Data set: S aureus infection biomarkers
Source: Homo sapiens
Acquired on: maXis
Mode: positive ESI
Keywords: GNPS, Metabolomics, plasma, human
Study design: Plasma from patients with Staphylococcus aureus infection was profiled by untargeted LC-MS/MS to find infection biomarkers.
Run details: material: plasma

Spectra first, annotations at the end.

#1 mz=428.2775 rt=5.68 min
++++ (above 70% of base peak): [217.1587 [C15H21O+] / 353.2477 [C24H33O2+]]
+++ (30-70%): [428.2787 [precursor] / 199.1463 [C15H19+] / 335.2368 [C24H31O+] / 189.1259 [C13H17O+] / 158.0798 [C7H12NO3+] / 147.1167 [C11H15+] / 157.1020 / 175.1094 / 119.0860 [C9H11+] / 295.2066 / 161.0945 [C11H13O+] / 131.0867 / 177.1252 / 173.1326 [C13H17+] / 133.1005 [C10H13+]]
++ (10-30%): [135.1163 [C10H15+] / 143.0851 [C11H11+] / 218.1633 / 211.1470 [C16H19+] / 175.1469 [C13H19+] / 105.0689 [C8H9+] / 149.0973 / 163.1121 / 171.1175 / 173.0968 / 147.0798 [C10H11O+] / 227.1442 / 159.1165 [C12H15+] / 292.1837 / 354.2527 / 107.0832 / 178.1315 / 169.1021 / 257.1934]
#2 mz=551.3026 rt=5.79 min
++++ (above 70% of base peak): [551.3024 [precursor]]
++ (10-30%): [189.1636 [C14H21+] / 453.3351 [C30H45O3+] / 317.2090 [C20H29O3+] / 217.1587 [C15H21O+] / 471.3461 [C30H47O4+]]
+ (below 10%): [263.1641 [C16H23O3+] / 175.1483 [C13H19+] / 235.1687 [C15H23O2+] / 177.1646 / 407.3254 / 454.3391 / 161.1312 [C12H17+] / 135.1167 [C10H15+] / 149.0948 [C10H13O+] / 271.2053 [C19H27O+] / 149.1322 [C11H17+] / 245.1514 [C16H21O2+] / 191.1810 / 107.0866 / 121.0998 [C9H13+] / 291.1918 / 505.2946 [C29H45O5S+] / 213.1633 [C16H21+] / 318.2158 [C20H30O3+•] / 472.3545 / 315.1311 / 245.1889 [C17H25O+] / 173.1338 / 408.3323 / 159.1146 / 227.1801 / 299.1971 / 435.3224 / 264.1679 / 261.1482 [C16H21O3+]]
#3 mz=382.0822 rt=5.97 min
++++ (above 70% of base peak): [382.0825 [precursor] / 362.0769 [C17H14F2N3O2S+]]
++ (10-30%): [303.1084 [C17H14F3N2+] / 332.0768 / 302.1001 [C17H13F3N2+•] / 363.0824 / 301.0948 [C17H12F3N2+] / 283.0998 [C17H14FNO2+•] / 282.0965]
+ (below 10%): [334.0919 [C17H13F3N2O2+•] / 287.0775 [C16H10F3N2+] / 281.0883 / 233.1081 [C13H14FN2O+] / 314.0815 / 304.1089 / 263.0950 / 300.0784 / 207.1046 / 267.0768 / 185.0443 / 275.0787 [C15H10F3N2+]]
#4 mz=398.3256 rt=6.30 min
++++ (above 70% of base peak): [85.0281 [C4H5O2+]]
+++ (30-70%): [398.3239 [precursor] / 144.1017 [C7H14NO2+]]
++ (10-30%): [237.2202 [C16H29O+] / 133.1036 / 339.2562 / 159.1210 / 121.0995 / 184.0717 [C9H12O4+•] / 339.2169 / 105.0678 / 145.0996 [C11H13+] / 115.9609]
+ (below 10%): [129.0781 / 135.1132 / 160.1245 / 97.0652 [C6H9O+] / 213.1661 / 269.1843 / 111.1192 / 143.0848 [C11H11+] / 195.1334 / 211.0863 / 165.1595 / 298.9667 / 227.1708 / 157.0891 / 301.2167 / 161.1333 / 177.1641 / 337.2057 / 184.0438 / 99.0831 / 96.0878 / 241.2039 / 117.0682]
#5 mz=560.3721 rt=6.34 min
++++ (above 70% of base peak): [560.3733 [precursor]]
++ (10-30%): [104.1062 [C5H14NO+]]
+ (below 10%): [184.0711 [C9H12O4+•] / 135.1170 [C10H15+] / 359.1631 / 161.1347 / 367.3318 / 240.0959 / 277.2170 / 284.1643 [C18H22NO2+] / 175.1456 / 514.3735 / 203.1770 / 159.1160 [C12H15+] / 256.0002 / 218.1195 / 121.0993 / 518.2338 / 255.2092 [C19H27+] / 367.2011 / 136.1184 / 223.0940 / 343.1930 / 502.3290 [C26H49NO6P+] / 187.1438 / 283.2376 / 244.1341 / 163.1458 / 217.1949 [C16H25+] / 157.0969 / 515.3727 / 526.3345 / 189.1110 [C9H17O4+] / 145.0998 [C11H13+] / 134.0982 / 465.1983]

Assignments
1 (428.2775): The ion is C26H38NO4+. Likely class: Steroids and steroid derivatives.
Possible structures (probability): CC(CCC(=O)NCC(=O)O)C1CCC2C3C=CC4=CC(=O)CCC4(C)C3CCC12C as [M+H]+ (in silico) (0.09); CC(CCC(=O)NCC(=O)O)C1CCC2C3C(O)C(O)C4CC(=O)CCC4(C)C3CCC12C as [M+H-2H2O]+ (in silico) (0.03); none of these (0.88)
2 (551.3026): Likely formula C30H46O7S ([M+H]+, ion C30H47O7S+). Likely class: Prenol lipids.
Possible structures for C30H46O7S [M+H]+ (probability): CC1(C(=O)O)CCC2(C)CCC3(C)C(=CC(=O)C4C5(C)CCC(OS(=O)(=O)O)C(C)(C)C5CCC43C)C2C1 (in silico) (0.20); none of these (0.80)
3 (382.0822): Level 2: celecoxib | C17H14F3N3O2S | [M+H]+ | Cc1ccc(-c2cc(C(F)(F)F)nn2-c2ccc(S(N)(=O)=O)cc2)cc1
4 (398.3256): The ion is C23H44NO4+.
5 (560.3721): Level 3: LPC 21:3 | C29H54NO7P | [M+H]+.
